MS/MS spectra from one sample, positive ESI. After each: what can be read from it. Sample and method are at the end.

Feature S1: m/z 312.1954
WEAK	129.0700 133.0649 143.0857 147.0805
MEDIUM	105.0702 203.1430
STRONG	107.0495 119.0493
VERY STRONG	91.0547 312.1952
Best ion formula, uncertain: C20H26NO2+. Observed at 309 s.
Peak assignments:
- 91.0547 = C7H7+
- 105.0702 = C8H9+
- 107.0495 = C7H7O+
- 119.0493 = C8H7O+
- 203.1430 = C14H19O+
- 312.1952 = C20H26NO2+ precursor

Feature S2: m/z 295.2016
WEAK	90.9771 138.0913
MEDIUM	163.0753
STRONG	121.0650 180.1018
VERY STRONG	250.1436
Formula C16H26N2O3 ([M+H]+), rings plus double bonds: 5. No structure assigned. Observed at 294 s.
Peak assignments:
- 121.0650 = C8H9O+
- 163.0753 = C10H11O2+
- 180.1018 = C10H14NO2+
- 250.1436 = C14H20NO3+ loss of C2H7N

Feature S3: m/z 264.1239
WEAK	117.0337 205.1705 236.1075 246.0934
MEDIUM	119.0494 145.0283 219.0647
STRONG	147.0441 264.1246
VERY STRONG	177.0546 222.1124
C14H18NO4+; most likely C14H17NO4 as [M+H]+. No structure assigned. Observed at 299 s.
Structure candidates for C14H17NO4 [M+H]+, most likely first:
- COc1cc(C=CC(=O)N2CCOCC2)ccc1O 0.41
- COc1ccc(C=CC(=O)N2CCOCC2)cc1O 0.04
- not listed 0.55
Peak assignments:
- 119.0494 = C8H7O+
- 145.0283 = C9H5O2+
- 147.0441 = C9H7O2+
- 177.0546 = C10H9O3+ loss of C4H9NO
- 219.0647 = C12H11O4+ loss of C2H7N
- 222.1124 = C12H16NO3+ loss of C2H2O
- 264.1246 = C14H18NO4+ precursor

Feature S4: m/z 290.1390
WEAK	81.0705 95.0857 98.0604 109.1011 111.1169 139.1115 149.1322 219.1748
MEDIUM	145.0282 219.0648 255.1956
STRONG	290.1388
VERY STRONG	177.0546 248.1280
C16H20NO4+; most likely C16H19NO4 as [M+H]+. No structure assigned. Likely class: Cinnamic acids and derivatives. Observed at 304 s.
Structure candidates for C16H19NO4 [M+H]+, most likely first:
- COc1cc(C=CC(=O)N2CCCC2)ccc1OC(C)=O (in silico) 0.21
- not listed 0.79
Peak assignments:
- 81.0705 = C6H9+
- 145.0282 = C9H5O2+
- 177.0546 = C10H9O3+
- 219.0648 = C12H11O4+ loss of C4H9N
- 248.1280 = C14H18NO3+ loss of C2H2O
- 290.1388 = C16H20NO4+ precursor

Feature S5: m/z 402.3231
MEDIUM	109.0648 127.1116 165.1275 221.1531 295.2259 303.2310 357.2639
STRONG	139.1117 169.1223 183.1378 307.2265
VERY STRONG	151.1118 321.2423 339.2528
Ion formula C22H44NO5+; adduct and structure open. Observed at 331 s.
Peak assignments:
- 109.0648 = C7H9O+
- 127.1116 = C8H15O+
- 139.1117 = C9H15O+
- 151.1118 = C10H15O+
- 165.1275 = C11H17O+
- 169.1223 = C10H17O2+
- 183.1378 = C11H19O2+
- 221.1531 = C14H21O2+
- 303.2310 = C20H31O2+ loss of C2H13NO3
- 307.2265 = C19H31O3+ loss of C3H13NO2
- 321.2423 = C20H33O3+ loss of C2H11NO2
- 339.2528 = C20H35O4+ loss of C2H9NO
- 357.2639 = C20H37O5+ loss of C2H7N

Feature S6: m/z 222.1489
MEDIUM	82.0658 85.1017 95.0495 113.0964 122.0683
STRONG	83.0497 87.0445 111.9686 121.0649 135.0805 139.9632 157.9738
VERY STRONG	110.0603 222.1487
Ion formula C13H20NO2+; adduct and structure open. Observed at 301 s.
Peak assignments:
- 82.0658 = C5H8N+
- 83.0497 = C5H7O+
- 85.1017 = C6H13+
- 87.0445 = C4H7O2+
- 95.0495 = C6H7O+
- 110.0603 = C6H8NO+
- 113.0964 = C7H13O+
- 121.0649 = C8H9O+
- 135.0805 = C9H11O+ loss of C4H9NO
- 222.1487 = C13H20NO2+ precursor

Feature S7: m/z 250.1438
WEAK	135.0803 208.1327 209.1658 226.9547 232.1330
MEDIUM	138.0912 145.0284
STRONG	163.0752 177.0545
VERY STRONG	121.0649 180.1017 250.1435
Ion formula C14H20NO3+; adduct and structure open. Observed at 299 s.
Peak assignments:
- 121.0649 = C8H9O+
- 138.0912 = C8H12NO+
- 163.0752 = C10H11O2+ loss of C4H9NO
- 177.0545 = C10H9O3+ loss of C4H11N
- 180.1017 = C10H14NO2+ loss of C4H6O
- 250.1435 = C14H20NO3+ precursor

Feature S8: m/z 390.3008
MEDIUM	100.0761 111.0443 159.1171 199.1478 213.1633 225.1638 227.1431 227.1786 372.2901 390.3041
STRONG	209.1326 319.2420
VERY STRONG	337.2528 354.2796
Level 3: related to the [M+H-H2O]+ ion of glycocholic acid, CC(CCC(=O)NCC(=O)O)C1CCC2C3C(O)CC4CC(O)CCC4(C)C3CC(O)C12C, with -C2H2O2 (-58.0055 Da). (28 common, 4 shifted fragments) Ion formula C24H40NO3+. The scaffold is a hypothesis. Observed at 327 s.
Peak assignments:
- 100.0761 = C5H10NO+
- 159.1171 = C12H15+
- 199.1478 = C15H19+
- 209.1326 = C16H17+
- 213.1633 = C16H21+
- 227.1786 = C17H23+
- 319.2420 = C24H31+ loss of H9NO3
- 337.2528 = C24H33O+ loss of 2 H2O + NH3
- 354.2796 = C24H36NO+ loss of 2 H2O
- 372.2901 = C24H38NO2+ loss of H2O
- 390.3041 = C24H40NO3+ precursor

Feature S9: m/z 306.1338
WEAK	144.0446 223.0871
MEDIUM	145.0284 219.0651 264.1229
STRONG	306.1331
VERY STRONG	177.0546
C16H20NO5+; most likely C16H19NO5 as [M+H]+. No structure assigned. Observed at 296 s.
Structure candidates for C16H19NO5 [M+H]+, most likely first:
- COc1cc(C=CC(=O)N2CCOCC2)ccc1OC(C)=O 0.42
- not listed 0.58
Peak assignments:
- 145.0284 = C9H5O2+
- 177.0546 = C10H9O3+
- 219.0651 = C12H11O4+ loss of C4H9NO
- 264.1229 = C14H18NO4+ loss of C2H2O
- 306.1331 = C16H20NO5+ precursor

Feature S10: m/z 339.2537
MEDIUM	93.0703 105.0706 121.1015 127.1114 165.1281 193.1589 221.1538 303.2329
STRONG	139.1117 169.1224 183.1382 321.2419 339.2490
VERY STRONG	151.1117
Ion formula C20H35O4+; adduct and structure open. Observed at 332 s.
Peak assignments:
- 93.0703 = C7H9+
- 105.0706 = C8H9+
- 121.1015 = C9H13+
- 127.1114 = C8H15O+
- 139.1117 = C9H15O+
- 151.1117 = C10H15O+
- 165.1281 = C11H17O+
- 169.1224 = C10H17O2+
- 183.1382 = C11H19O2+
- 193.1589 = C13H21O+
- 221.1538 = C14H21O2+
- 303.2329 = C20H31O2+ loss of 2 H2O
- 321.2419 = C20H33O3+ loss of H2O

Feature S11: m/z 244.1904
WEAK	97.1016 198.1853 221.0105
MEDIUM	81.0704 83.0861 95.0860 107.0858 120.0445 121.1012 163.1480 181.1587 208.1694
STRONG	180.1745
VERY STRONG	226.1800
C13H26NO3+; most likely C13H25NO3 as [M+H]+. No structure assigned. Likely class: Fatty Acyls. Observed at 318 s.
Structure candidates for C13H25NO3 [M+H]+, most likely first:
- 13-amino-13-oxotridecanoic acid, NC(=O)CCCCCCCCCCCC(=O)O (in silico) 0.21
- not listed 0.79
Peak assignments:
- 81.0704 = C6H9+
- 83.0861 = C6H11+
- 95.0860 = C7H11+
- 97.1016 = C7H13+
- 107.0858 = C8H11+
- 121.1012 = C9H13+
- 163.1480 = C12H19+ loss of CH7NO3
- 180.1745 = C12H22N+ loss of CH2O2 + H2O
- 181.1587 = C12H21O+ loss of CH5NO2
- 198.1853 = C12H24NO+ loss of CH2O2
- 208.1694 = C13H22NO+ loss of 2 H2O
- 226.1800 = C13H24NO2+ loss of H2O

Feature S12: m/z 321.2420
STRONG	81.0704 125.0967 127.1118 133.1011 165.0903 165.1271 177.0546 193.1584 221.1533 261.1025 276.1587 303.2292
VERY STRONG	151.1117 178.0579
Ion formula C20H33O3+; adduct and structure open. Observed at 302 s.
Peak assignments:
- 81.0704 = C6H9+
- 125.0967 = C8H13O+
- 127.1118 = C8H15O+
- 133.1011 = C10H13+
- 151.1117 = C10H15O+
- 165.0903 = C10H13O2+
- 165.1271 = C11H17O+
- 193.1584 = C13H21O+
- 221.1533 = C14H21O2+

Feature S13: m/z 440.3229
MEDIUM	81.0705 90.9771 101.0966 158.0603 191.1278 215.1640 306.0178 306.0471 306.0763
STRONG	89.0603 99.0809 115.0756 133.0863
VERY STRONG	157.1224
C21H46NO8+; most likely C21H42O8 as [M+NH4]+. No structure assigned. Likely class: Organooxygen compounds. Observed at 326 s.
Structure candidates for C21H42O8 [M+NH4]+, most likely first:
- C=CCOCC(C)OCC(C)OCC(C)OCC(C)OCCOCCOCCO (in silico) 0.20
- not listed 0.80
Peak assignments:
- 81.0705 = C6H9+
- 89.0603 = C4H9O2+
- 99.0809 = C6H11O+
- 101.0966 = C6H13O+
- 115.0756 = C6H11O2+
- 133.0863 = C6H13O3+
- 157.1224 = C9H17O2+
- 158.0603 = C10H8NO+
- 191.1278 = C9H19O4+
- 215.1640 = C12H23O3+

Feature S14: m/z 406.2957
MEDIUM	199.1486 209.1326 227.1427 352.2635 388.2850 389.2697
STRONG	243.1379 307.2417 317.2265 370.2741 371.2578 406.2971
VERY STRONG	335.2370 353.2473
Ion formula C24H40NO4+; adduct and structure open. Likely class: Steroids and steroid derivatives. Observed at 310 s.
Peak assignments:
- 199.1486 = C15H19+
- 209.1326 = C16H17+
- 307.2417 = C23H31+ loss of CH9NO4
- 317.2265 = C24H29+ loss of H11NO4
- 335.2370 = C24H31O+ loss of H9NO3
- 352.2635 = C24H34NO+ loss of 3 H2O
- 353.2473 = C24H33O2+ loss of 2 H2O + NH3
- 370.2741 = C24H36NO2+ loss of 2 H2O
- 371.2578 = C24H35O3+ loss of H2O + NH3
- 388.2850 = C24H38NO3+ loss of H2O
- 389.2697 = C24H37O4+ loss of NH3
- 406.2971 = C24H40NO4+ precursor

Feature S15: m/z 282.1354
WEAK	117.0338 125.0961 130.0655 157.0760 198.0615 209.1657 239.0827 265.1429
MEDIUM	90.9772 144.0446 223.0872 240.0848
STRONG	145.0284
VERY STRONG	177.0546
Ion formula C14H20NO5+; adduct and structure open. Likely class: Cinnamic acids and derivatives. Observed at 289 s.
Peak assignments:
- 144.0446 = C9H6NO+
- 145.0284 = C9H5O2+
- 177.0546 = C10H9O3+

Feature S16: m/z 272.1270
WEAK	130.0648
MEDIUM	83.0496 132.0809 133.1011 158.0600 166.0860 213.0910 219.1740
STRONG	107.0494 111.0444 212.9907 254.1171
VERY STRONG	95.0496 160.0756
C16H18NO3+; most likely C16H17NO3 as [M+H]+. No structure assigned. Observed at 299 s.
Peak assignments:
- 83.0496 = C5H7O+
- 95.0496 = C6H7O+
- 107.0494 = C7H7O+
- 111.0444 = C6H7O2+
- 132.0809 = C9H10N+
- 133.1011 = C10H13+
- 158.0600 = C10H8NO+
- 160.0756 = C10H10NO+
- 166.0860 = C9H12NO2+
- 213.0910 = C14H13O2+ loss of C2H5NO
- 254.1171 = C16H16NO2+ loss of H2O

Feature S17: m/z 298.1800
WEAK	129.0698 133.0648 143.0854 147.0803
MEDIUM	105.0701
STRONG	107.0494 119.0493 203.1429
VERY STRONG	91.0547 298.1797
Ion formula C19H24NO2+; adduct and structure open. Observed at 301 s.
Peak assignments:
- 91.0547 = C7H7+
- 105.0701 = C8H9+
- 107.0494 = C7H7O+
- 119.0493 = C8H7O+
- 203.1429 = C14H19O+ loss of C5H5NO
- 298.1797 = C19H24NO2+ precursor

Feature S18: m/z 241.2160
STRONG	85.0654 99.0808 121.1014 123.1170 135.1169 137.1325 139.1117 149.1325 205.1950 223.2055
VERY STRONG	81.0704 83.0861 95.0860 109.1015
Ion formula C15H29O2+; adduct and structure open. Observed at 321 s.
Peak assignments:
- 81.0704 = C6H9+
- 83.0861 = C6H11+
- 85.0654 = C5H9O+
- 95.0860 = C7H11+
- 99.0808 = C6H11O+
- 109.1015 = C8H13+
- 121.1014 = C9H13+
- 123.1170 = C9H15+
- 137.1325 = C10H17+
- 139.1117 = C9H15O+
- 205.1950 = C15H25+ loss of 2 H2O
- 223.2055 = C15H27O+ loss of H2O

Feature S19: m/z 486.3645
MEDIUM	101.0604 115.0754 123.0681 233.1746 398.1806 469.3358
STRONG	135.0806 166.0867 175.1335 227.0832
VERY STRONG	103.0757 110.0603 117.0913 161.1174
Ion formula C23H52NO9+; adduct and structure open. Observed at 305 s.
Peak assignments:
- 101.0604 = C5H9O2+
- 103.0757 = C5H11O2+
- 115.0754 = C6H11O2+
- 117.0913 = C6H13O2+
- 135.0806 = C9H11O+
- 161.1174 = C8H17O3+
- 166.0867 = C9H12NO2+
- 175.1335 = C9H19O3+
- 233.1746 = C12H25O4+
- 469.3358 = C23H49O9+ loss of NH3

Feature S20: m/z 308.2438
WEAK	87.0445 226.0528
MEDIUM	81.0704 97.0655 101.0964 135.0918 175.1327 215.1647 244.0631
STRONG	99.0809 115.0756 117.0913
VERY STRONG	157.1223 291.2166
C15H34NO5+; most likely C15H30O5 as [M+NH4]+. No structure assigned. Observed at 315 s.
Peak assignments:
- 81.0704 = C6H9+
- 87.0445 = C4H7O2+
- 97.0655 = C6H9O+
- 99.0809 = C6H11O+
- 101.0964 = C6H13O+
- 115.0756 = C6H11O2+
- 117.0913 = C6H13O2+
- 157.1223 = C9H17O2+
- 175.1327 = C9H19O3+
- 215.1647 = C12H23O3+ loss of C3H11NO2
- 291.2166 = C15H31O5+ loss of NH3

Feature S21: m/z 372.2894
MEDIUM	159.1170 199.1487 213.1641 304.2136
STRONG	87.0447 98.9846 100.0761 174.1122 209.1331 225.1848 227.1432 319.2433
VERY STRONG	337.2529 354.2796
Ion formula C24H38NO2+; adduct and structure open. Likely class: Steroids and steroid derivatives. Observed at 331 s.
Peak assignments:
- 87.0447 = C4H7O2+
- 100.0761 = C5H10NO+
- 159.1170 = C12H15+
- 199.1487 = C15H19+
- 213.1641 = C16H21+
- 225.1848 = C14H25O2+
- 227.1432 = C16H19O+
- 319.2433 = C24H31+ loss of 2 H2O + NH3
- 337.2529 = C24H33O+ loss of H2O + NH3
- 354.2796 = C24H36NO+ loss of H2O

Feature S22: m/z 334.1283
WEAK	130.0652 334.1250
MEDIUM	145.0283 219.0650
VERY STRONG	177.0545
Best ion formula, uncertain: C17H20NO6+. Observed at 292 s.
Peak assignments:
- 130.0652 = C9H8N+
- 145.0283 = C9H5O2+
- 177.0545 = C10H9O3+
- 219.0650 = C12H11O4+
- 334.1250 = C17H20NO6+ precursor

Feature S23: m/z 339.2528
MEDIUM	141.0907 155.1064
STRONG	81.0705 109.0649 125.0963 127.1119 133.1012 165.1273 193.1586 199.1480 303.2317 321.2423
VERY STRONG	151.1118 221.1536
Ion formula C20H35O4+; adduct and structure open. Observed at 300 s.
Peak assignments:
- 81.0705 = C6H9+
- 109.0649 = C7H9O+
- 125.0963 = C8H13O+
- 127.1119 = C8H15O+
- 133.1012 = C10H13+
- 141.0907 = C8H13O2+
- 151.1118 = C10H15O+
- 155.1064 = C9H15O2+
- 165.1273 = C11H17O+
- 193.1586 = C13H21O+
- 221.1536 = C14H21O2+
- 303.2317 = C20H31O2+ loss of 2 H2O
- 321.2423 = C20H33O3+ loss of H2O

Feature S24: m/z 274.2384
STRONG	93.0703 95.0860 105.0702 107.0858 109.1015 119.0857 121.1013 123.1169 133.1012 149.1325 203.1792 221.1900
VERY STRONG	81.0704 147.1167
Level 3: related to the [M+NH4]+ ion of 2-(7-hydroxy-6-methyloctyl)-2H-furan-5-one, CC(O)C(C)CCCCCC1C=CC(=O)O1, with +C2H6 (+30.0470 Da). (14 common, 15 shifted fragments) Formula C15H28O3, [M+NH4]+. The scaffold is a hypothesis. Observed at 308 s.
Peak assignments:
- 81.0704 = C6H9+
- 93.0703 = C7H9+
- 95.0860 = C7H11+
- 105.0702 = C8H9+
- 107.0858 = C8H11+
- 109.1015 = C8H13+
- 119.0857 = C9H11+
- 121.1013 = C9H13+
- 123.1169 = C9H15+
- 133.1012 = C10H13+
- 147.1167 = C11H15+
- 149.1325 = C11H17+
- 203.1792 = C15H23+ loss of H9NO3
- 221.1900 = C15H25O+ loss of 2 H2O + NH3

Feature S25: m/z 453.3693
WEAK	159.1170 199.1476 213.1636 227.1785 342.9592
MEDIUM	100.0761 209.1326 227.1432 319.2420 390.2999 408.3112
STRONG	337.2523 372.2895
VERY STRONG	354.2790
Ion formula C26H49N2O4+; adduct and structure open. Likely class: Steroids and steroid derivatives. Observed at 329 s.
Peak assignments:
- 100.0761 = C5H10NO+
- 209.1326 = C16H17+
- 213.1636 = C16H21+
- 227.1432 = C16H19O+
- 354.2790 = C24H36NO+ loss of C2H13NO3
- 372.2895 = C24H38NO2+ loss of C2H11NO2
- 390.2999 = C24H40NO3+ loss of C2H9NO
- 408.3112 = C24H42NO4+ loss of C2H7N

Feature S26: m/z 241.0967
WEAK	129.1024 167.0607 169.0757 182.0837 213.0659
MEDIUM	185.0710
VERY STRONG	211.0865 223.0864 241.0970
C14H13N2O2+; most likely C14H12N2O2 as [M+H]+. No structure assigned. Observed at 294 s.
Structure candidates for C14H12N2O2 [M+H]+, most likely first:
- 3-hydroxy-1-(9H-pyrido[3,4-b]indol-1-yl)propan-1-one, O=C(CCO)c1nccc2c1[nH]c1ccccc12 (in silico) 0.21
- not listed 0.79
Peak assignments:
- 185.0710 = C11H9N2O+ loss of C3H4O
- 211.0865 = C13H11N2O+ loss of CH2O
- 213.0659 = C12H9N2O2+ loss of C2H4
- 223.0864 = C14H11N2O+ loss of H2O
- 241.0970 = C14H13N2O2+ precursor

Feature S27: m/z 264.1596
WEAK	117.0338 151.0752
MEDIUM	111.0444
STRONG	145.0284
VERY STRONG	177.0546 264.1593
Ion formula C15H22NO3+; adduct and structure open. Likely class: Cinnamic acids and derivatives. Observed at 331 s.
Peak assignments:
- 111.0444 = C6H7O2+
- 145.0284 = C9H5O2+
- 177.0546 = C10H9O3+ loss of C5H13N
- 264.1593 = C15H22NO3+ precursor

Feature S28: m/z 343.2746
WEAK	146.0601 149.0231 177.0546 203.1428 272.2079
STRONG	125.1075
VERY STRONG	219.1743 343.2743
Ion formula C22H35N2O+; adduct and structure open. Observed at 311 s.
Peak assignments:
- 125.1075 = C7H13N2+
- 219.1743 = C15H23O+
- 343.2743 = C22H35N2O+ precursor

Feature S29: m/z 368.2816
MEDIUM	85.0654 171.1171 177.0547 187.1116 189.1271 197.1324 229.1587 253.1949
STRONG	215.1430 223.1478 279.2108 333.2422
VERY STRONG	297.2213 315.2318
C21H38NO4+; most likely C21H34O4 as [M+NH4]+. No structure assigned. Likely class: Steroids and steroid derivatives. Observed at 319 s.
Structure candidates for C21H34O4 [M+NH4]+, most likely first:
- Tetrahydrocorticosterone, CC12CC(O)C3C(CCC4CC(O)CCC43C)C1CCC2C(=O)CO 0.18
- CC(=O)C1CCC2C3C(O)CC4CC(O)CCC4(C)C3CC(O)C12C 0.16
- CC(=O)C1CCC2C3CC(O)C4CC(O)CCC4(C)C3C(O)CC12C 0.07
- CC(=O)C1CCC2C3CCC4(O)CC(O)CCC4(C)C3C(O)CC12C 0.06
- CC(=O)C1CCC2C3C(O)CC4CC(O)CCC4(C)C3C(O)CC12C 0.05
- not listed 0.48
Peak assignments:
- 85.0654 = C5H9O+
- 171.1171 = C13H15+
- 177.0547 = C10H9O3+
- 187.1116 = C13H15O+
- 189.1271 = C13H17O+
- 197.1324 = C15H17+
- 253.1949 = C19H25+
- 279.2108 = C21H27+ loss of H11NO4
- 297.2213 = C21H29O+ loss of H9NO3
- 315.2318 = C21H31O2+ loss of 2 H2O + NH3
- 333.2422 = C21H33O3+ loss of H2O + NH3

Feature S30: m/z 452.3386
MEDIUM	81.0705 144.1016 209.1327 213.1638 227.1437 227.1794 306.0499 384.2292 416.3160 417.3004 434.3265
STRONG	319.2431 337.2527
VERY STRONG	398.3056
C26H46NO5+; most likely C26H45NO5 as [M+H]+. No structure assigned. Likely class: Steroids and steroid derivatives. Observed at 322 s.
Peak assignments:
- 81.0705 = C6H9+
- 144.1016 = C7H14NO2+
- 209.1327 = C16H17+
- 213.1638 = C16H21+
- 227.1437 = C16H19O+
- 227.1794 = C17H23+
- 319.2431 = C24H31+
- 337.2527 = C24H33O+
- 398.3056 = C26H40NO2+ loss of 3 H2O
- 416.3160 = C26H42NO3+ loss of 2 H2O
- 417.3004 = C26H41O4+ loss of H2O + NH3
- 434.3265 = C26H44NO4+ loss of H2O

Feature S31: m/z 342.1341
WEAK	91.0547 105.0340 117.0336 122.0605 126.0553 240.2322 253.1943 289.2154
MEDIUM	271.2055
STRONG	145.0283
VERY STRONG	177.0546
Ion formula C19H20NO5+; adduct and structure open. Observed at 308 s.
Peak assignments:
- 145.0283 = C9H5O2+
- 177.0546 = C10H9O3+

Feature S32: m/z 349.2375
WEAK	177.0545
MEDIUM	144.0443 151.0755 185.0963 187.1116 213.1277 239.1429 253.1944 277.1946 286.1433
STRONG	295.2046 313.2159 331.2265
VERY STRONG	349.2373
Ion formula C21H33O4+; adduct and structure open. Observed at 306 s.
Peak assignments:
- 151.0755 = C9H11O2+
- 177.0545 = C10H9O3+
- 185.0963 = C13H13O+
- 187.1116 = C13H15O+
- 253.1944 = C19H25+ loss of C2H8O4
- 277.1946 = C21H25+ loss of H8O4
- 295.2046 = C21H27O+ loss of 3 H2O
- 313.2159 = C21H29O2+ loss of 2 H2O
- 331.2265 = C21H31O3+ loss of H2O
- 349.2373 = C21H33O4+ precursor

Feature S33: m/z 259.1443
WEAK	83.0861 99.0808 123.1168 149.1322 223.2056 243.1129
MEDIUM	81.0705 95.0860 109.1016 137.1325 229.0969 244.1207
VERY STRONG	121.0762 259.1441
C15H19N2O2+; most likely C15H18N2O2 as [M+H]+. No structure assigned. Observed at 322 s.
Peak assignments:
- 81.0705 = C6H9+
- 83.0861 = C6H11+
- 95.0860 = C7H11+
- 99.0808 = C6H11O+
- 109.1016 = C8H13+
- 121.0762 = C7H9N2+
- 123.1168 = C9H15+
- 149.1322 = C11H17+
- 229.0969 = C13H13N2O2+ loss of C2H6
- 243.1129 = C14H15N2O2+ loss of CH4
- 244.1207 = C14H16N2O2+•
- 259.1441 = C15H19N2O2+ precursor

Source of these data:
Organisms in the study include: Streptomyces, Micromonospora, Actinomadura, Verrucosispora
Instrument: Q Exactive
Preparation in this study: Strains grown 7 days in medium A1 at 30 C, broth extracted with EtOAc, dissolved in MeOH at 2 mg/mL; Vanquish UHPLC, Kinetex C18 column, Q Exactive positive mode DDA.
Extract: ethyl acetate
Medium: medium A1
Method: Q Exactive, C18, positive mode
Material: bacterial culture crude extract
Time: 7 days
Strain: PTE-012
Title: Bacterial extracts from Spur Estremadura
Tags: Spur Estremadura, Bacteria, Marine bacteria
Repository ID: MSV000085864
